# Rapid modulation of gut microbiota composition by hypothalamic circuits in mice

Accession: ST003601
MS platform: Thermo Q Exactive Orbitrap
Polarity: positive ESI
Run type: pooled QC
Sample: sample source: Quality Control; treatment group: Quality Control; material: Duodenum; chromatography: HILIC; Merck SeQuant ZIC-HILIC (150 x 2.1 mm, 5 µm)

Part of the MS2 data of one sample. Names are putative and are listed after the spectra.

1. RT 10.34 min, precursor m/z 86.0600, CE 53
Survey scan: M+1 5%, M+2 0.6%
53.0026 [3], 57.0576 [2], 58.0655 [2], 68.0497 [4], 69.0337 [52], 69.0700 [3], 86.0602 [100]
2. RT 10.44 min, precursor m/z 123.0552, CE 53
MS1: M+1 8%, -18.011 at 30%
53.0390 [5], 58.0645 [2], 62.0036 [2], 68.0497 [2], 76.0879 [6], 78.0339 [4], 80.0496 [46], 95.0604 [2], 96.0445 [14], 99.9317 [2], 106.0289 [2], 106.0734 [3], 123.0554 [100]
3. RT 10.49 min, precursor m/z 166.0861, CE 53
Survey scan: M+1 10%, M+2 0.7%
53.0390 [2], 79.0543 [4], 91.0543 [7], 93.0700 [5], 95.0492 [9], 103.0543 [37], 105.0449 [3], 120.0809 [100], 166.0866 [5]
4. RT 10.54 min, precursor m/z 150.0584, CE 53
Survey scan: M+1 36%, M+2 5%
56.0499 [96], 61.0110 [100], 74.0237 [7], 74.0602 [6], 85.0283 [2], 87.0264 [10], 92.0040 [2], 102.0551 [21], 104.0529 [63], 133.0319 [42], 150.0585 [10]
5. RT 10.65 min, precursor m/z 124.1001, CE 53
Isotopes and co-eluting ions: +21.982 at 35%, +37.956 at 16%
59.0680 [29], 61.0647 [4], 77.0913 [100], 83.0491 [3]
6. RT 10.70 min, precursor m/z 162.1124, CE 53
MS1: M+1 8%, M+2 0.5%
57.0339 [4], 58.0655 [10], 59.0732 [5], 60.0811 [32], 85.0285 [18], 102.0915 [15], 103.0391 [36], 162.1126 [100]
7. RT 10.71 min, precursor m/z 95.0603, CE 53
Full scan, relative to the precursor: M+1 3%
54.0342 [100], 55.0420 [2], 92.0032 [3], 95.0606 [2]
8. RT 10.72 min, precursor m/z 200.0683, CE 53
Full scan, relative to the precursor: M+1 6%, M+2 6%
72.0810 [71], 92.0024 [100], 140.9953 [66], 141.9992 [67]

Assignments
1 (86.0600): Ion formula C4H8NO+; adduct and structure open. Possibly formed in the source.
Fragment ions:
- 68.0497 C4H6N+ (loss of H2O)
- 69.0337 C4H5O+ (loss of NH3)
- 86.0602 C4H8NO+ precursor
2 (123.0552): [M+H]+ of Nicotinamide (C6H6N2O); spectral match. O=C(N)c1cccnc1.
Fragment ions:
- 53.0390 C4H5+ (loss of C2H2N2O)
- 68.0497 C4H6N+ (loss of C2HNO)
- 78.0339 C5H4N+ (loss of CH3NO)
- 80.0496 C5H6N+ (loss of HNCO)
- 96.0445 C5H6NO+ (loss of HCN)
- 106.0289 C6H4NO+ (loss of NH3)
- 123.0554 C6H7N2O+ precursor
3 (166.0861): [M+H]+ of Phenylalanine (C9H11NO2); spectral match. NC(Cc1ccccc1)C(=O)O.
Fragment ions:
- 53.0390 C4H5+ (loss of C5H7NO2)
- 79.0543 C6H7+ (*c1ccccc1)
- 91.0543 C7H7+ benzyl/tropylium
- 93.0700 C7H9+ (*Cc1ccccc1)
- 95.0492 C6H7O+ (loss of C3H5NO)
- 103.0543 C8H7+ (loss of CH5NO2)
- 120.0809 C8H10N+ phenylalanine immonium
- 166.0866 C9H12NO2+ precursor
4 (150.0584): Methionine, C5H11NO2S, [M+H]+, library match (level 2). SMILES CSCCC(N)C(=O)O. Compound class: Organic acids and derivatives > Carboxylic acids and derivatives.
Fragment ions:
- 56.0499 C3H6N+ (loss of C2H6O2S)
- 61.0110 C2H5S+ (loss of C3H7NO2)
- 74.0237 C2H4NO2+ (loss of C3H8S)
- 74.0602 C3H8NO+ (loss of C2H4OS)
- 85.0283 C4H5O2+ (loss of CH7NS)
- 87.0264 C4H7S+ (loss of CH5NO2)
- 102.0551 C4H8NO2+ (loss of CH4S)
- 104.0529 C4H10NS+ (loss of CH2O2)
- 133.0319 C5H9O2S+ (loss of NH3)
- 150.0585 C5H12NO2S+ precursor
5 (124.1001): No annotation.
6 (162.1124): Ion formula C7H16NO3+; adduct and structure open. Class: Organonitrogen compounds. Estimated probability 1.00.
Fragment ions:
- 57.0339 C3H5O+ (loss of C4H11NO2)
- 58.0655 C3H8N+ (loss of C4H8O3)
- 60.0811 C3H10N+ (loss of C4H6O3)
- 85.0285 C4H5O2+ (loss of C3H11NO)
- 102.0915 C5H12NO+ (loss of C2H4O2)
- 103.0391 C4H7O3+ (loss of C3H9N)
- 162.1126 C7H16NO3+ precursor
7 (95.0603): Ion formula C5H7N2+; adduct and structure open.
Fragment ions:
- 54.0342 C3H4N+ (loss of C2H3N)
- 95.0606 C5H7N2+ precursor
8 (200.0683): Ion formula C7H15KNO3+; adduct and structure open. Class: Organonitrogen compounds. Another ion of the same compound would help confirm this.
Fragment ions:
- 72.0810 C4H10N+ (loss of C3H5KO3)
- 140.9953 C4H6KO3+ (loss of C3H9N)
